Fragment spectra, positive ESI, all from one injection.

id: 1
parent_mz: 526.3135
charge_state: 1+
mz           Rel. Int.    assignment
57.070       18           C4H9+
71.086       17           C5H11+
81.070       7            C6H9+
83.086       5            C6H11+
85.101       12           C6H13+
95.086       11           C7H11+
97.101       6            C7H13+
109.101      6            C8H13+
341.305      100          C21H41O3+
342.308      11
$$$$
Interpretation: Composition C24H49NO9P+; not identified further. Likely class: Glycerophospholipids. (p = 1.00). It comes off at 6.6 min.

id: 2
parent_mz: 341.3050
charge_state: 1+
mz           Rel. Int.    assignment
57.034       23           C3H5O+
57.070       73           C4H9+
71.086       56           C5H11+
81.070       24           C6H9+
83.086       17           C6H11+
85.101       37           C6H13+
95.086       32           C7H11+
97.101       17           C7H13+
109.101      16           C8H13+
341.305      100          C21H41O3+ (precursor)
$$$$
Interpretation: Composition C21H41O3+; not identified further. May be an in-source fragment. (p = 1.00). It comes off at 6.6 min.

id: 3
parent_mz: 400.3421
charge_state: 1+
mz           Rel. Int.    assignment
60.081       12           C3H10N+
85.029       100          C4H5O2+
86.032       2
144.102      3
341.269      4
400.342      27           C23H46NO4+ (precursor)
$$$$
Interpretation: Composition C23H46NO4+; not identified further. Likely class: Fatty Acyls. (p = 1.00). It comes off at 6.7 min.

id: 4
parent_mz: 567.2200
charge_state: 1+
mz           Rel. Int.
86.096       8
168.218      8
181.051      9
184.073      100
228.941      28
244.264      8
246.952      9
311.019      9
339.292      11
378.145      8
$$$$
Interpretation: Unknown. It comes off at 6.7 min.

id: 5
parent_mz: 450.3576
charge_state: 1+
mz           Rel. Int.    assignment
57.070       6            C4H9+
60.081       22           C3H10N+
67.055       19           C5H7+
81.070       28           C6H9+
85.029       100          C4H5O2+
95.086       34           C7H11+
109.101      7            C8H13+
137.000      10
155.011      10
450.357      62           C27H48NO4+ (precursor)
$$$$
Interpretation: Composition C27H48NO4+; not identified further. (p = 1.00). It comes off at 6.7 min.

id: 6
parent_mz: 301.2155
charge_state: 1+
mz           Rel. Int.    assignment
69.070       39           C5H9+
71.086       28           C5H11+
81.070       21           C6H9+
99.080       31           C6H11O+
131.086      22           C10H11+
139.112      21           C9H15O+
141.127      50           C9H17O+
239.180      22           C18H23+ (loss of C2H6O2)
283.206      25           C20H27O+ (loss of H2O)
301.215      100          C20H29O2+ (precursor)
$$$$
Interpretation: Composition C20H29O2+; not identified further. (p = 0.99). It comes off at 6.7 min.

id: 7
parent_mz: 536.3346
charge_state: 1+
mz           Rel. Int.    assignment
71.049       32           C4H7O+
99.044       42           C5H7O2+
104.107      9            C5H14NO+
129.055      12           C6H9O3+
155.010      3
173.081      100          C8H13O4+
174.084      5
184.073      10           C5H15NO4P+
266.284      17           C18H36N+
364.262      21           C18H39NO4P+
$$$$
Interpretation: Composition C26H51NO8P+; not identified further. (p = 0.98). It comes off at 6.7 min.

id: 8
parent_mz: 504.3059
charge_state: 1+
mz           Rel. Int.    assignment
57.070       4
120.966      21
164.008      4            C2H8NNaO4P+
176.993      10           C3H7NaO5P+
195.003      16           C3H9NaO6P+
341.305      36           C21H41O3+
443.254      24           C21H41NaO6P+ (loss of C2H7NO)
461.264      100          C21H43NaO7P+ (loss of C2H5N)
462.266      10
504.308      15           C23H48NNaO7P+ (precursor)
$$$$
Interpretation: LPE 18:0, C23H48NO7P, [M+Na]+ (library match). The spectrum gives chain length, not branching or attachment site. It comes off at 6.8 min.

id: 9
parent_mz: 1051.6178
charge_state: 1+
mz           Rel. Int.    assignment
57.070       7            C4H9+
60.045       9            C2H6NO+
88.039       52           C3H6NO2+
106.050      46           C3H8NO3+
155.010      31           C3H8O5P+
341.305      100          C21H41O3+
342.308      9
354.301      8            C21H40NO3+
421.271      18
508.301      9            C38H38N+
$$$$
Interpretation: Composition C48H97N2O18P2+; not identified further. Likely class: Glycerophospholipids. (p = 0.96). It comes off at 6.8 min.

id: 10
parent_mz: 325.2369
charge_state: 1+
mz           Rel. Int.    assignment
71.086       13           C5H11+
88.039       12
97.101       10           C7H13+
125.096      8            C8H13O+
227.936      23
233.900      9
243.884      7
261.895      13
293.211      100          C18H29O3+ (loss of CH4O)
307.226      10           C19H31O3+ (loss of H2O)
$$$$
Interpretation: C19H33O4+; most likely C19H32O4 as [M+H]+. No structure assigned. (p = 0.90). It comes off at 6.8 min.

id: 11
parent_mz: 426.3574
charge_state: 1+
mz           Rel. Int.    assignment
60.081       13           C3H10N+
85.028       100          C4H5O2+
144.102      3
426.358      32           C25H48NO4+ (precursor)
$$$$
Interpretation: Composition C25H48NO4+; not identified further. Likely class: Fatty Acyls. (p = 1.00). It comes off at 6.8 min.

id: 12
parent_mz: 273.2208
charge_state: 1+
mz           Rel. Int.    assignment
59.050       18           C3H7O+
84.960       11
85.065       35           C5H9O+
159.117      9            C12H15+
171.116      11           C13H15+
176.900      9
185.134      15           C14H17+ (loss of C5H12O)
194.911      8
241.196      9            C18H25+ (loss of CH4O)
273.220      100          C19H29O+ (precursor)
$$$$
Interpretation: Composition C19H29O+; not identified further. (p = 0.99). It comes off at 6.9 min.

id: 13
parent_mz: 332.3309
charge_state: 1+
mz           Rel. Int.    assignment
58.066       21           C3H8N+
71.086       2
81.070       2
91.054       55           C7H7+
240.268      17           C16H34N+ (loss of C7H8)
241.274      2
268.874      3
291.865      4
308.896      2
332.331      100          C23H42N+ (precursor)
$$$$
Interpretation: Benzyl-dimethyl-tetradecylammonium, CCCCCCCCCCCCCC[N+](C)(C)Cc1ccccc1 or a close isomer (C23H42N, [M]+). (p = 0.95). It comes off at 6.9 min.
Ranked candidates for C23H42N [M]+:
  0.95 Benzyl-dimethyl-tetradecylammonium, CCCCCCCCCCCCCC[N+](C)(C)Cc1ccccc1
  0.05 none of these

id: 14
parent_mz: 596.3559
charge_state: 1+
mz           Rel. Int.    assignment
57.070       23           C4H9+
71.086       21           C5H11+
85.101       15           C6H13+
87.044       34           C4H7O2+
95.086       14           C7H11+
115.039      29           C5H7O3+
184.074      17           C5H15NO4P+
341.306      19           C21H41O3+
455.337      100          C26H47O6+
456.342      15
$$$$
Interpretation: Composition C28H55NO10P+; not identified further. Likely class: Glycerophospholipids. (p = 1.00). It comes off at 7.0 min.

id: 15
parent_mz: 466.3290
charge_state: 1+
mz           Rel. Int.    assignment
83.086       3
84.081       8            C5H10N+
155.011      7            C3H8O5P+
294.315      100          C20H40N+
295.319      12
312.326      46           C20H42NO+
313.329      4
392.293      5            C20H43NO4P+ (loss of C3H6O2)
448.318      19           C23H47NO5P+ (loss of H2O)
466.329      18           C23H49NO6P+ (precursor)
$$$$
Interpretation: C23H49NO6P+; most likely C23H48NO6P as [M+H]+. No structure assigned. (p = 0.97). It comes off at 7.0 min.
Ranked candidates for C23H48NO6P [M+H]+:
  0.09 CCCCCCCCC=CCCCCCCCCNCCOP(=O)(O)OCC(O)CO (in silico)
  0.91 none of these

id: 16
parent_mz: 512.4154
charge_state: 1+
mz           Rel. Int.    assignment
87.044       3
89.060       100          C4H9O2+
133.086      67           C6H13O3+
134.089      2
177.112      17           C8H17O4+
239.149      2
283.175      3
327.201      27           C14H31O8+
328.205      3
$$$$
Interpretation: C26H58NO8+; most likely C26H54O8 as [M+NH4]+. No structure assigned. (p = 0.96). It comes off at 7.0 min.
Ranked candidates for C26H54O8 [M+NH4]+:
  0.30 Dodecylheptaglycol, CCCCCCCCCCCCOCCOCCOCCOCCOCCOCCOCCO
  0.05 CCCCCCCCCCC(C)OCCOCCOCCOCCOCCOCCOCCO (in silico)
  0.65 none of these

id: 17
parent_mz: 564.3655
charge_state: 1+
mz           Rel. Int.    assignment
79.054       3
81.070       100          C6H9+
99.080       7            C6H11O+
127.075      22           C7H11O2+
145.086      8            C7H13O3+
155.010      3
201.112      99           C10H17O4+
202.116      4
266.284      16           C18H36N+
364.261      27           C18H39NO4P+
$$$$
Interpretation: [M+H]+ of PE 23:1, C28H54NO8P. (p = 0.96). It comes off at 7.0 min.

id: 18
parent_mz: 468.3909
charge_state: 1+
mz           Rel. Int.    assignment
89.060       100
133.086      56
177.112      17
183.042      3
195.123      3
239.148      3
283.175      37           C12H27O7+
294.316      2
295.319      7
313.329      3
$$$$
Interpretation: C24H54NO7+; most likely C24H50O7 as [M+NH4]+. No structure assigned. (p = 0.90). It comes off at 7.0 min.
Ranked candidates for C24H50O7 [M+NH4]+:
  0.15 Hexaethylene glycol monododecyl ether, CCCCCCCCCCCCOCCOCCOCCOCCOCCOCCO
  0.05 CCCCCCCCCCC(C)OCCOCCOCCOCCOCCOCCO (in silico)
  0.04 CCCCCCCC(CCCC)OCCOCCOCCOCCOCCOCCO
  0.76 none of these

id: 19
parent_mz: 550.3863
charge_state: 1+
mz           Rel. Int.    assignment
60.081       5            C3H10N+
86.096       21           C5H12N+
104.107      89           C5H14NO+
125.000      5            C2H6O4P+
184.073      100          C5H15NO4P+
532.378      5            C28H55NO6P+ (loss of H2O)
550.390      8            C28H57NO7P+ (precursor)
$$$$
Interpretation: Level 3: LPC 20:1 | C28H56NO7P | [M+H]+. Double-bond position and branching are not determined. It comes off at 7.0 min.

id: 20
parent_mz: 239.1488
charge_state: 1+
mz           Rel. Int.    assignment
89.060       100          C4H9O2+
95.086       4
109.101      3
133.086      38           C6H13O3+
174.901      13
192.911      37
206.889      13
210.922      22
234.883      4
239.148      5            C10H23O6+ (precursor)
$$$$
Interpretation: Composition C10H23O6+; not identified further. May be an in-source fragment. (p = 1.00). It comes off at 7.0 min.

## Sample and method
Organism or sample type: Mus musculus
Mass spectrometer: Q Exactive
Preparation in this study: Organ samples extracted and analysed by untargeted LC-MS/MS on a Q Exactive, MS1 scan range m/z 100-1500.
Sex: female
Dataset: ABX 3D Mouse Plates 22-28
